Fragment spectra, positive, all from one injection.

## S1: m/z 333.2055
57.0705 (38) (C4H9+)
67.0547 (23) (C5H7+)
69.0705 (29) (C5H9+)
71.0860 (23) (C5H11+)
81.0702 (44) (C6H9+)
89.0601 (37)
93.0702 (29) (C7H9+)
95.0858 (60) (C7H11+)
105.0702 (21) (C8H9+)
107.0857 (54) (C8H11+)
109.1013 (52) (C8H13+)
119.0855 (25) (C9H11+)
121.1013 (45)
123.1169 (25) (C9H15+)
133.1013 (30)
145.1011 (26)
147.0802 (21) (C10H11O+)
147.1167 (26)
149.0959 (21)
159.1168 (24)
199.1476 (23) (C15H19+)
215.1426 (21) (C15H19O+)
241.1952 (22) (C18H25+)
251.1794 (24) (C19H23+)
269.1894 (72) (C19H25O+)
287.1999 (75) (C19H27O2+)
315.1951 (64) (C20H27O3+)
333.2059 (100) (C20H29O4+ (precursor))
Annotation: The ion is C20H29O4+. Estimated probability 1.00. tR 9.8 min.

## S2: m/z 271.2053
69.0705 (4) (C5H9+)
81.0703 (8) (C6H9+)
93.0703 (5) (C7H9+)
95.0859 (10) (C7H11+)
105.0702 (5) (C8H9+)
107.0858 (10) (C8H11+)
109.1015 (12) (C8H13+)
119.0856 (5) (C9H11+)
121.1013 (10)
131.0853 (4)
133.1011 (6)
135.1171 (4)
145.1011 (6)
147.0804 (12) (C10H11O+)
147.1166 (6)
149.0962 (7)
155.0855 (6) (C12H11+)
159.1166 (6)
161.1324 (4) (C12H17+)
171.1166 (5)
173.1324 (5)
175.1116 (5) (C12H15O+)
189.1272 (7) (C13H17O+)
197.1326 (6) (C15H17+)
211.1479 (5) (C16H19+)
215.1794 (4) (C16H23+)
253.1944 (4) (C19H25+)
271.2055 (100) (C19H27O+ (precursor))
Annotation: The ion is C19H27O+. Estimated probability 1.00. tR 10.0 min.

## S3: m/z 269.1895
81.0703 (61) (C6H9+)
93.0703 (12) (C7H9+)
95.0859 (26) (C7H11+)
105.0701 (13) (C8H9+)
107.0859 (17) (C8H11+)
109.1015 (22) (C8H13+)
119.0855 (13) (C9H11+)
131.0856 (30)
133.1010 (19)
145.1012 (17)
147.0804 (31) (C10H11O+)
147.1166 (18)
149.0962 (16)
157.1013 (14) (C12H13+)
159.1168 (17)
169.1012 (13) (C13H13+)
171.0802 (12) (C12H11O+)
171.1168 (18)
173.1325 (17)
183.1167 (45) (C14H15+)
185.1325 (23) (C14H17+)
197.1322 (13) (C15H17+)
199.1479 (12) (C15H19+)
209.1322 (33) (C16H17+)
211.1476 (12) (C16H19+)
225.1635 (17) (C17H21+)
227.1428 (29) (C16H19O+)
269.1899 (100) (C19H25O+ (precursor))
Annotation: The ion is C19H25O+. May be an in-source fragment. Estimated probability 1.00. tR 9.9 min.

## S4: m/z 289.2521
57.0705 (7) (C4H9+)
69.0705 (8) (C5H9+)
71.0862 (5) (C5H11+)
81.0703 (12) (C6H9+)
83.0859 (5) (C6H11+)
93.0702 (8) (C7H9+)
95.0859 (23) (C7H11+)
105.0701 (5) (C8H9+)
107.0858 (12) (C8H11+)
109.1014 (17) (C8H13+)
119.0856 (6) (C9H11+)
121.1013 (15)
123.0443 (5)
123.1166 (8) (C9H15+)
133.1009 (6)
135.1167 (18)
145.1008 (5)
147.1167 (7)
149.1323 (9) (C11H17+)
159.1166 (7)
161.0594 (15)
173.1323 (6)
191.1792 (100) (C14H23+)
192.1826 (17)
227.1426 (6)
243.2102 (5) (C18H27+)
245.1532 (6)
273.2211 (7) (C19H29O+)
Annotation: The ion is C20H33O+. Estimated probability 1.00. tR 9.9 min.

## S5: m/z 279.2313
55.0549 (17) (C4H7+)
57.0705 (21) (C4H9+)
67.0548 (82) (C5H7+)
69.0705 (28) (C5H9+)
71.0861 (42) (C5H11+)
79.0548 (17) (C6H7+)
81.0704 (100) (C6H9+)
83.0861 (17) (C6H11+)
85.1016 (40) (C6H13+)
91.0545 (15) (C7H7+)
93.0703 (23) (C7H9+)
95.0859 (93) (C7H11+)
97.1015 (12) (C7H13+)
99.0807 (31) (C6H11O+)
105.0701 (13) (C8H9+)
107.0858 (21) (C8H11+)
109.1014 (41) (C8H13+)
113.0962 (35) (C7H13O+)
119.0857 (10) (C9H11+)
121.1013 (18)
123.1169 (17) (C9H15+)
131.0857 (10)
133.1012 (22)
135.1170 (14)
137.1323 (10) (C10H17+)
147.1169 (21)
149.1326 (10) (C11H17+)
279.2325 (33) (C18H31O2+ (precursor))
Annotation: The ion is C18H31O2+. Likely class: Fatty Acyls. Estimated probability 1.00. tR 9.9 min.

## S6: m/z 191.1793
55.0549 (7) (C4H7+)
57.0706 (7) (C4H9+)
67.0548 (6) (C5H7+)
69.0704 (28) (C5H9+)
79.0547 (7) (C6H7+)
81.0703 (13) (C6H9+)
83.0860 (15) (C6H11+)
93.0702 (25) (C7H9+)
95.0858 (54) (C7H11+)
96.0893 (5)
97.1013 (6) (C7H13+)
105.0702 (6) (C8H9+)
107.0858 (36) (C8H11+)
109.1013 (49) (C8H13+)
110.1047 (6)
119.0856 (6) (C9H11+)
121.1012 (53)
122.1045 (5)
123.1169 (8) (C9H15+)
133.1008 (6)
135.0440 (3)
135.1167 (75)
136.1198 (7)
145.1012 (5)
147.1167 (14)
149.1323 (36) (C11H17+)
150.1358 (5)
191.1791 (100) (C14H23+ (precursor))
Annotation: The ion is C14H23+. Estimated probability 1.00. tR 9.7 min.

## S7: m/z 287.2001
69.0704 (51) (C5H9+)
81.0703 (80) (C6H9+)
93.0702 (47) (C7H9+)
95.0858 (89) (C7H11+)
105.0700 (64) (C8H9+)
107.0857 (72) (C8H11+)
109.1013 (92) (C8H13+)
119.0855 (71) (C9H11+)
121.1013 (73)
123.1168 (41) (C9H15+)
133.1012 (68)
135.1166 (50)
145.1010 (59)
147.0802 (35) (C10H11O+)
147.1164 (60)
159.1167 (56)
161.0595 (100) (C10H9O2+)
161.1321 (38) (C12H17+)
171.1166 (40)
173.1324 (56)
185.1322 (45) (C14H17+)
187.1478 (33) (C14H19+)
191.1790 (48) (C14H23+)
199.1474 (34) (C15H19+)
241.1945 (40) (C18H25+)
243.1389 (37) (C16H19O2+)
243.2104 (36) (C18H27+)
287.1997 (95) (C19H27O2+ (precursor))
Annotation: The ion is C19H27O2+. Estimated probability 1.00. tR 9.7 min.

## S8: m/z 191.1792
55.0549 (10) (C4H7+)
57.0705 (8) (C4H9+)
67.0548 (8) (C5H7+)
69.0704 (31) (C5H9+)
79.0546 (6) (C6H7+)
81.0704 (15) (C6H9+)
83.0860 (18) (C6H11+)
93.0702 (30) (C7H9+)
95.0859 (85) (C7H11+)
96.0891 (7)
97.1015 (9) (C7H13+)
105.0702 (6) (C8H9+)
107.0857 (43) (C8H11+)
109.1014 (61) (C8H13+)
110.1049 (6)
119.0856 (5) (C9H11+)
121.1013 (80)
122.1049 (8)
123.1171 (8) (C9H15+)
131.0851 (4)
133.1015 (6)
135.1167 (77)
136.1201 (10)
145.1010 (5)
147.1168 (17)
149.1324 (35) (C11H17+)
150.1357 (4)
191.1792 (100) (C14H23+ (precursor))
Annotation: The ion is C14H23+. Estimated probability 1.00. tR 10.0 min.

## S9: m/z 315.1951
69.0704 (9) (C5H9+)
81.0704 (11) (C6H9+)
95.0859 (14) (C7H11+)
107.0858 (13) (C8H11+)
109.1013 (14) (C8H13+)
121.1012 (16)
131.0855 (9)
133.1012 (11)
145.1011 (9)
147.0804 (25) (C10H11O+)
147.1167 (10)
149.0960 (29)
161.0962 (10) (C11H13O+)
163.1117 (10) (C11H15O+)
171.0804 (12) (C12H11O+)
175.1115 (12) (C12H15O+)
187.1116 (100) (C13H15O+)
188.1149 (17)
197.1324 (10) (C15H17+)
199.1116 (14) (C14H15O+)
213.1276 (14) (C15H17O+)
215.1431 (13) (C15H19O+)
227.1425 (14) (C16H19O+)
253.1945 (13) (C19H25+)
269.1896 (29) (C19H25O+)
271.2050 (29) (C19H27O+)
299.2000 (9)
315.1949 (60) (C20H27O3+ (precursor))
Annotation: The ion is C20H27O3+. Likely class: Prenol lipids. Estimated probability 1.00. tR 10.2 min.

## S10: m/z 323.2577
55.0548 (4)
57.0705 (5) (C4H9+)
67.0547 (4) (C5H7+)
69.0704 (8) (C5H9+)
81.0705 (8) (C6H9+)
83.0858 (5) (C6H11+)
93.0704 (5) (C7H9+)
95.0860 (20) (C7H11+)
97.1012 (3)
105.0700 (3)
107.0861 (9) (C8H11+)
109.1014 (13) (C8H13+)
119.0857 (4)
121.1014 (10)
123.1170 (6) (C9H15+)
127.0755 (4)
133.1012 (4)
135.1171 (13)
137.0596 (3)
137.1326 (4) (C10H17+)
147.1168 (3)
149.1321 (8) (C11H17+)
159.1165 (3)
186.2215 (6)
191.1793 (100) (C14H23+)
192.1827 (19)
218.0036 (7)
291.1013 (7)
Annotation: Likely formula C20H34O3 ([M+H]+, ion C20H35O3+). Estimated probability 0.95. tR 10.0 min.

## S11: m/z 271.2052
69.0704 (20) (C5H9+)
81.0704 (31) (C6H9+)
93.0702 (16) (C7H9+)
95.0858 (47) (C7H11+)
105.0701 (22) (C8H9+)
107.0857 (29) (C8H11+)
109.1013 (37) (C8H13+)
119.0857 (24) (C9H11+)
121.1012 (20)
131.0855 (22)
133.1012 (23)
143.0854 (16) (C11H11+)
145.1010 (27)
147.0805 (18) (C10H11O+)
147.1168 (25)
149.0959 (30)
157.1010 (20) (C12H13+)
159.1166 (29)
161.1325 (14) (C12H17+)
171.1166 (22)
173.1325 (17)
185.1323 (29) (C14H17+)
187.1484 (17) (C14H19+)
189.1272 (19) (C13H17O+)
197.1325 (17) (C15H17+)
227.1426 (20) (C16H19O+)
253.1949 (16) (C19H25+)
271.2050 (100) (C19H27O+ (precursor))
Annotation: The ion is C19H27O+. Estimated probability 1.00. tR 9.9 min.

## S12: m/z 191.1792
55.0549 (8) (C4H7+)
57.0704 (6) (C4H9+)
67.0548 (8) (C5H7+)
69.0704 (29) (C5H9+)
79.0547 (7) (C6H7+)
81.0704 (17) (C6H9+)
83.0859 (17) (C6H11+)
91.0544 (8) (C7H7+)
93.0703 (29) (C7H9+)
95.0858 (54) (C7H11+)
96.0894 (8)
97.1013 (6) (C7H13+)
105.0704 (9) (C8H9+)
107.0858 (39) (C8H11+)
109.1013 (51) (C8H13+)
110.1044 (6)
119.0857 (10) (C9H11+)
121.1013 (56)
122.1044 (5)
123.1163 (7) (C9H15+)
133.1014 (11)
135.1167 (78)
136.1200 (7)
145.1010 (6)
147.1167 (26)
149.1323 (39) (C11H17+)
150.1358 (5)
191.1792 (100) (C14H23+ (precursor))
Annotation: The ion is C14H23+. Estimated probability 1.00. tR 9.9 min.

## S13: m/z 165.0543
55.0185 (4)
67.0546 (7) (C5H7+)
79.0544 (6) (C6H7+)
81.0705 (14) (C6H9+)
84.9601 (22)
91.0545 (13) (C7H7+)
93.0702 (14) (C7H9+)
95.0491 (7) (C6H7O+)
95.0856 (9)
105.0697 (6)
107.0857 (33)
109.0646 (8) (C7H9O+)
109.1013 (8)
112.1117 (4)
119.0493 (28) (C8H7O+)
119.0856 (14)
120.0803 (5)
121.1013 (20)
123.0437 (9) (C7H7O2+)
123.0803 (6)
137.0829 (10)
137.0956 (7)
139.1110 (4)
142.9666 (5)
147.0439 (100) (C9H7O2+)
148.0475 (12)
149.0954 (8)
165.0538 (9) (C9H9O3+ (precursor))
Annotation: The ion is C9H9O3+. Estimated probability 1.00. tR 9.9 min.

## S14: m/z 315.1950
81.0703 (12) (C6H9+)
95.0858 (15) (C7H11+)
107.0857 (16) (C8H11+)
109.1013 (18) (C8H13+)
121.1012 (14)
131.0856 (12)
133.1011 (13)
147.0803 (38) (C10H11O+)
147.1165 (12)
149.0959 (44)
161.0960 (18) (C11H13O+)
163.1116 (14) (C11H15O+)
171.0803 (14) (C12H11O+)
175.1115 (13) (C12H15O+)
187.1115 (100) (C13H15O+)
188.1151 (16)
189.1279 (11) (C13H17O+)
197.1322 (14) (C15H17+)
199.1117 (15) (C14H15O+)
211.1478 (11) (C16H19+)
213.1274 (16) (C15H17O+)
215.1431 (13) (C15H19O+)
227.1427 (19) (C16H19O+)
253.1946 (16) (C19H25+)
269.1893 (36) (C19H25O+)
271.2046 (34)
299.1994 (13)
315.1949 (81) (C20H27O3+ (precursor))
Annotation: The ion is C20H27O3+. Likely class: Prenol lipids. May be an in-source fragment. Estimated probability 1.00. tR 9.8 min.

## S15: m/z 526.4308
57.0705 (3)
74.0969 (8)
87.0444 (3)
89.0600 (100)
90.0634 (5)
133.0858 (50)
134.0891 (4)
177.1119 (11)
327.2005 (6) (C14H31O8+)
Annotation: Likely formula C27H56O8 ([M+NH4]+, ion C27H60NO8+). Estimated probability 0.97. tR 9.8 min.
Candidates for C27H56O8 [M+NH4]+, with the chance of each: 19% CCCCCCCCCCCCCOCCOCCOCCOCCOCCOCCOCCO | 10% CCCCCCCCCCCC(C)OCCOCCOCCOCCOCCOCCOCCO (in silico) | 71% not listed

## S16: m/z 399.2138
57.0705 (18) (C4H9+)
69.0705 (27) (C5H9+)
74.0970 (29)
81.0703 (48) (C6H9+)
93.0703 (37) (C7H9+)
95.0860 (47) (C7H11+)
105.0703 (20) (C8H9+)
107.0858 (46) (C8H11+)
109.1015 (41) (C8H13+)
119.0857 (33) (C9H11+)
121.1013 (41)
123.1169 (42) (C9H15+)
131.0857 (22)
133.1011 (43)
135.1168 (34)
145.1011 (33)
147.0808 (30) (C10H11O+)
147.1169 (37)
149.0958 (56)
159.0798 (23) (C11H11O+)
159.1165 (23)
163.1116 (57) (C11H15O+)
171.1167 (19)
173.1330 (22)
175.1120 (24) (C12H15O+)
185.0960 (30) (C13H13O+)
187.1115 (66) (C13H15O+)
399.2171 (100) (C22H32NaO5+ (precursor))
Annotation: Likely formula C22H32O5 ([M+Na]+, ion C22H32NaO5+). Estimated probability 0.95. tR 10.2 min.

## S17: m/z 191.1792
55.0548 (8) (C4H7+)
57.0705 (8) (C4H9+)
67.0549 (8) (C5H7+)
69.0705 (30) (C5H9+)
79.0546 (4) (C6H7+)
81.0703 (15) (C6H9+)
83.0860 (14) (C6H11+)
91.0546 (4) (C7H7+)
93.0703 (27) (C7H9+)
95.0859 (59) (C7H11+)
96.0893 (5)
97.1013 (7) (C7H13+)
105.0702 (9) (C8H9+)
107.0857 (42) (C8H11+)
108.0889 (4)
109.1014 (50) (C8H13+)
110.1048 (4)
119.0853 (7) (C9H11+)
121.1012 (54)
122.1046 (5)
123.1166 (7) (C9H15+)
133.1010 (10)
135.0443 (5)
135.1168 (75)
136.1201 (6)
147.1167 (15)
149.1323 (35) (C11H17+)
191.1792 (100) (C14H23+ (precursor))
Annotation: The ion is C14H23+. Estimated probability 1.00. tR 10.1 min.

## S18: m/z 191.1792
55.0549 (6) (C4H7+)
57.0705 (5) (C4H9+)
67.0548 (6) (C5H7+)
69.0704 (26) (C5H9+)
79.0547 (5) (C6H7+)
81.0704 (11) (C6H9+)
83.0859 (15) (C6H11+)
91.0547 (2)
93.0702 (22) (C7H9+)
95.0858 (51) (C7H11+)
96.0893 (4)
97.1014 (7) (C7H13+)
105.0700 (3)
107.0857 (34) (C8H11+)
108.0888 (3)
109.1013 (48) (C8H13+)
110.1046 (5)
121.1012 (49)
122.1046 (5)
123.1167 (6) (C9H15+)
133.1011 (3)
135.1167 (71)
136.1201 (8)
147.1165 (6)
148.1247 (3)
149.1323 (36) (C11H17+)
150.1359 (4)
191.1791 (100) (C14H23+ (precursor))
Annotation: The ion is C14H23+. Estimated probability 1.00. tR 9.8 min.

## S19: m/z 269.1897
69.0704 (13) (C5H9+)
81.0704 (14) (C6H9+)
95.0859 (26) (C7H11+)
107.0857 (11) (C8H11+)
109.1014 (17) (C8H13+)
119.0857 (12) (C9H11+)
121.1013 (10)
133.1012 (10)
145.1011 (13)
147.0804 (15) (C10H11O+)
147.1168 (11)
157.1012 (10) (C12H13+)
159.0803 (10) (C11H11O+)
159.1168 (12)
171.0803 (69) (C12H11O+)
171.1160 (12)
172.0835 (11)
173.1324 (9)
185.1325 (15) (C14H17+)
187.1118 (16) (C13H15O+)
197.1323 (13) (C15H17+)
209.1319 (10) (C16H17+)
213.1273 (100) (C15H17O+)
214.1305 (16)
215.1431 (27) (C15H19O+)
227.1427 (60) (C16H19O+)
228.1467 (14)
269.1898 (82) (C19H25O+ (precursor))
Annotation: The ion is C19H25O+. May be an in-source fragment. Estimated probability 1.00. tR 9.7 min.

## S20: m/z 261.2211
69.0705 (33) (C5H9+)
71.0497 (29) (C4H7O+)
81.0704 (64) (C6H9+)
83.0861 (21) (C6H11+)
93.0702 (34) (C7H9+)
95.0859 (100) (C7H11+)
105.0701 (30) (C8H9+)
107.0858 (55) (C8H11+)
109.1014 (55) (C8H13+)
111.0807 (24) (C7H11O+)
119.0857 (37) (C9H11+)
121.1014 (59)
123.1171 (30) (C9H15+)
133.1011 (37)
135.1167 (28)
145.1010 (24)
147.1168 (48)
149.1324 (28) (C11H17+)
159.1169 (35)
161.1323 (34) (C12H17+)
163.1480 (30) (C12H19+)
173.1324 (60)
177.1636 (50) (C13H21+)
187.1480 (66) (C14H19+)
191.1793 (26) (C14H23+)
203.1793 (35) (C15H23+)
243.2106 (92) (C18H27+)
261.2206 (90) (C18H29O+ (precursor))
Annotation: The ion is C18H29O+. Estimated probability 1.00. tR 10.0 min.

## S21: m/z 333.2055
81.0704 (29) (C6H9+)
93.0701 (24) (C7H9+)
95.0859 (38) (C7H11+)
105.0700 (21) (C8H9+)
107.0858 (42) (C8H11+)
109.1014 (41) (C8H13+)
119.0857 (21) (C9H11+)
121.1012 (34)
133.1012 (23)
145.1012 (25)
147.0803 (23) (C10H11O+)
147.1164 (23)
149.0961 (22)
159.1168 (21)
161.0964 (18) (C11H13O+)
173.1321 (24)
179.1064 (19) (C11H15O2+)
199.1480 (23) (C15H19+)
215.1431 (19) (C15H19O+)
216.9323 (19)
231.1374 (19) (C15H19O2+)
241.1949 (20) (C18H25+)
251.1792 (24) (C19H23+)
269.1895 (63) (C19H25O+)
287.2004 (76) (C19H27O2+)
288.2049 (17)
315.1948 (53) (C20H27O3+)
333.2057 (100) (C20H29O4+ (precursor))
Annotation: The ion is C20H29O4+. Estimated probability 1.00. tR 9.7 min.

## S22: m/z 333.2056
67.0547 (20) (C5H7+)
69.0704 (20) (C5H9+)
81.0703 (33) (C6H9+)
93.0701 (24) (C7H9+)
95.0858 (51) (C7H11+)
105.0700 (19) (C8H9+)
107.0858 (37) (C8H11+)
109.1013 (42) (C8H13+)
119.0854 (25) (C9H11+)
121.1013 (41)
133.1012 (23)
135.1166 (21)
145.1008 (25)
147.0806 (18) (C10H11O+)
147.1163 (23)
149.0964 (21)
159.1163 (24)
171.1166 (19)
173.1323 (21)
179.1068 (18) (C11H15O2+)
241.1937 (17)
251.1796 (21) (C19H23+)
269.1892 (62) (C19H25O+)
271.2045 (24)
287.2000 (80) (C19H27O2+)
288.2035 (17)
315.1949 (51) (C20H27O3+)
333.2059 (100) (C20H29O4+ (precursor))
Annotation: Likely formula C20H28O4 ([M+H]+, ion C20H29O4+). Estimated probability 0.92. tR 10.1 min.

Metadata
Source given for the study: environmental samples
Acquired on: Q Exactive HF
Preparation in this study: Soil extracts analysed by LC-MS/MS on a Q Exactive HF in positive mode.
Run details: method: positive mode LC-MS/MS, Q Exactive HF; setting: forest; material: forest soil
Title: Tuebingen Forest Soil Meta-Metabolome
Tags: Soil, Meta-Metabolome
Accession: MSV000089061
